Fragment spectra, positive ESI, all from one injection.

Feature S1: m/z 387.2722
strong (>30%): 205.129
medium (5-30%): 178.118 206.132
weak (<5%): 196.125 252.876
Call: Composition C20H36N4NaO2+; not identified further. Elutes at 4.0 min.

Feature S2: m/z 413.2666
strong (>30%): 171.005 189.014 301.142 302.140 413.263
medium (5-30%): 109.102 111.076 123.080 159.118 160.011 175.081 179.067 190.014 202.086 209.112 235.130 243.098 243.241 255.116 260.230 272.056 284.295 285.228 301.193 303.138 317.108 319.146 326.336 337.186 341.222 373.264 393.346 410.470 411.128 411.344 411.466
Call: Composition C24H38NaO4+; not identified further. Likely class: Benzene and substituted derivatives. Elutes at 9.2 min.
Ranked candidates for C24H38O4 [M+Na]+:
Dioctyl Phthalate, CCCCCCCCOC(=O)c1ccccc1C(=O)OCCCCCCCC 25%
Diisooctyl phthalate, CC(C)CCCCCOC(=O)c1ccccc1C(=O)OCCCCCC(C)C 11%
CCCCCCC(C)OC(=O)c1ccccc1C(=O)OC(C)CCCCCC 10%
2-hexadecoxycarbonylbenzoic acid, CCCCCCCCCCCCCCCCOC(=O)c1ccccc1C(=O)O 4%
other 50%

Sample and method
Organisms in the study include: Acropora, Porites
MS platform: maXis
Setting: Millennium island
Extract: 70% methanol
Method: maXis qTOF positive mode
Transect sample: E
Material: coral or algae tissue disc
Dataset: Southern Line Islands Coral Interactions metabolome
